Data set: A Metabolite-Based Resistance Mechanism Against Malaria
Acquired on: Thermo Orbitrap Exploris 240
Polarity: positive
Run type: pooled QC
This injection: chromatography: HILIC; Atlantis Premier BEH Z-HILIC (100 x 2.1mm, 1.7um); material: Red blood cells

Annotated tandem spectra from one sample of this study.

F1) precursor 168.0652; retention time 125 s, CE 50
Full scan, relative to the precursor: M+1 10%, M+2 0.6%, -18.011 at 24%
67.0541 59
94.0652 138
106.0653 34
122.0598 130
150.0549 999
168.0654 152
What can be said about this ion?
Likely formula C8H9NO3 ([M+H]+, ion C8H10NO3+). Likely class: Pyridines and derivatives.
Candidates for C8H9NO3 [M+H]+, with the chance of each: 0.15 Pyridoxal, Cc1ncc(CO)c(C=O)c1O; 0.85 none of these

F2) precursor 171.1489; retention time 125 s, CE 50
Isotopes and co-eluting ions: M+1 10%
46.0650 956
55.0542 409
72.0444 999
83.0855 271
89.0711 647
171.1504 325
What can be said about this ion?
[M+H]+ of C9H18N2O: 3-Cyclohexyl-1,1-dimethylurea, CN(C)C(=O)NC1CCCCC1.
Candidates for C9H18N2O [M+H]+, with the chance of each: 0.92 3-Cyclohexyl-1,1-dimethylurea, CN(C)C(=O)NC1CCCCC1; 0.08 none of these

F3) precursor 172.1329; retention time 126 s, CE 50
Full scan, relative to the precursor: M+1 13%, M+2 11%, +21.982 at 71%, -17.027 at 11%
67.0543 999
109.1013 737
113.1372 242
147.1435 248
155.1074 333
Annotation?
The ion is C9H18NO2+.

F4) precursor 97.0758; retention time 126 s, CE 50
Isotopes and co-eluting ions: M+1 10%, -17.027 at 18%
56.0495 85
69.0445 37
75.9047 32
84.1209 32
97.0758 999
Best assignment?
The ion is C5H9N2+. Possibly formed in the source.

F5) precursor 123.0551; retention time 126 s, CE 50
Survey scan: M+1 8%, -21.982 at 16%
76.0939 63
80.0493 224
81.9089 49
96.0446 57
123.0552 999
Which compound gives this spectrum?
Assigned ions: 96.0446 C5H6NO+, 80.0493 C5H6N+. Likely formula C6H6N2O ([M+H]+, ion C6H7N2O+).
Candidates for C6H6N2O [M+H]+, with the chance of each: 0.30 Nicotinamide, NC(=O)c1cccnc1; 0.30 Isonicotinamide, NC(=O)c1ccncc1; 0.40 none of these

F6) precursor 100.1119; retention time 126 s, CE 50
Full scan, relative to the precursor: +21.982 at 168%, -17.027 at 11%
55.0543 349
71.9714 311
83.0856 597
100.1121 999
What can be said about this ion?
The ion is C6H14N+.

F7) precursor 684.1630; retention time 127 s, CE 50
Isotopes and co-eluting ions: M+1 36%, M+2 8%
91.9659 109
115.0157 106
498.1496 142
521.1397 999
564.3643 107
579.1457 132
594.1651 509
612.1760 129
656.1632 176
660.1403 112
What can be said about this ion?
No annotation.

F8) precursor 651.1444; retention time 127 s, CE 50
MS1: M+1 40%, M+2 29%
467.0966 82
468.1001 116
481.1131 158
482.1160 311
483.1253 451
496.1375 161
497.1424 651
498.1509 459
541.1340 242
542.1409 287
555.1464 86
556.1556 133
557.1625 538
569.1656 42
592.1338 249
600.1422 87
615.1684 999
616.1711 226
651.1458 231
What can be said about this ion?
No annotation.

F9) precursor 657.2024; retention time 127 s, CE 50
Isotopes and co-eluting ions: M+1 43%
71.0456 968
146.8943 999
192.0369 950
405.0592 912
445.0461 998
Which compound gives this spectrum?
Unassigned.

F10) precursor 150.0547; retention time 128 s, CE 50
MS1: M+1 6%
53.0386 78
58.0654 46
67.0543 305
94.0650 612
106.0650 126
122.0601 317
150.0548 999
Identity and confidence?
The ion is C8H8NO2+. Likely class: Pyridines and derivatives.

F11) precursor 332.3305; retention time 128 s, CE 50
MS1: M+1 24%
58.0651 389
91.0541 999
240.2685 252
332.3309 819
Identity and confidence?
[M]+ of C23H42N: Benzyl-dimethyl-tetradecylammonium, CCCCCCCCCCCCCC[N+](C)(C)Cc1ccccc1, or an isomer much like it. Likely class: Benzene and substituted derivatives.
Candidates for C23H42N [M]+, with the chance of each: 0.97 Benzyl-dimethyl-tetradecylammonium, CCCCCCCCCCCCCC[N+](C)(C)Cc1ccccc1; 0.03 none of these

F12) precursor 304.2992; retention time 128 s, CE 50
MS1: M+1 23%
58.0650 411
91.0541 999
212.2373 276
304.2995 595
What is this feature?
Peaks explained: 212.2373 C14H30N+, 91.0541 C7H7+, 58.0650 C3H8N+. [M]+ of C21H38N: Benzododecinium, CCCCCCCCCCCC[N+](C)(C)Cc1ccccc1, or an isomer much like it. Likely class: Benzene and substituted derivatives.
Candidates for C21H38N [M]+, with the chance of each: 0.97 Benzododecinium, CCCCCCCCCCCC[N+](C)(C)Cc1ccccc1; 0.03 none of these

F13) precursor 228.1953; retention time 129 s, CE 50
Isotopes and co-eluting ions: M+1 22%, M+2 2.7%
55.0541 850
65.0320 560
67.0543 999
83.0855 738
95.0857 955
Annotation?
Fragments: 95.0857 C7H11+, 83.0855 C6H11+, 67.0543 C5H7+, 55.0541 C4H7+. The ion is C13H26NO2+.

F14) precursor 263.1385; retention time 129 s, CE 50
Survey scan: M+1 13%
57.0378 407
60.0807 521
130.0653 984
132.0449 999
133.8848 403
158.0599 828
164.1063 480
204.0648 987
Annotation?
The ion is C14H19N2O3+.
Candidates for C14H18N2O3 [M]+, with the chance of each: 0.30 C[N+](C)(C)C(Cc1c[nH]c2ccc(O)cc12)C(=O)[O-]; 0.70 none of these

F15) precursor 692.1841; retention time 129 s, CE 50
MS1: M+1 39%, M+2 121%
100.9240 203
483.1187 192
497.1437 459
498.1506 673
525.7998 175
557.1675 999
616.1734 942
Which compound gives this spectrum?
Not annotated.

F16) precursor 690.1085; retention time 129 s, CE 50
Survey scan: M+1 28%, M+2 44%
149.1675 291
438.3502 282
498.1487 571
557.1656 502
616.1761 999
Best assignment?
Unknown.

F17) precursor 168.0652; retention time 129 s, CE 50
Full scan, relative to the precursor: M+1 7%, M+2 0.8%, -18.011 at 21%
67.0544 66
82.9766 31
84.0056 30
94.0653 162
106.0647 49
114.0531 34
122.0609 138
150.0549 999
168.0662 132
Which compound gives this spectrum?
Fragments: 150.0549 C8H8NO2+, 122.0609 C7H8NO+, 94.0653 C6H8N+, 67.0544 C5H7+. Likely formula C8H9NO3 ([M+H]+, ion C8H10NO3+). Likely class: Pyridines and derivatives.
Candidates for C8H9NO3 [M+H]+, with the chance of each: 0.15 Pyridoxal, Cc1ncc(CO)c(C=O)c1O; 0.85 none of these

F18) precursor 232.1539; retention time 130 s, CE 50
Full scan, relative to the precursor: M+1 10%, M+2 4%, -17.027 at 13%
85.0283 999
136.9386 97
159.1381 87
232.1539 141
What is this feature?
The ion is C11H22NO4+.

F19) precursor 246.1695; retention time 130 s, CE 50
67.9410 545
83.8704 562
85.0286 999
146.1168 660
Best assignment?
Peaks explained: 146.1168 C7H16NO2+, 85.0286 C4H5O2+. The ion is C12H24NO4+.

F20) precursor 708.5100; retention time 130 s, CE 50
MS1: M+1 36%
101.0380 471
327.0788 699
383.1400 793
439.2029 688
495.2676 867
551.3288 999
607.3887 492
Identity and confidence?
No annotation.
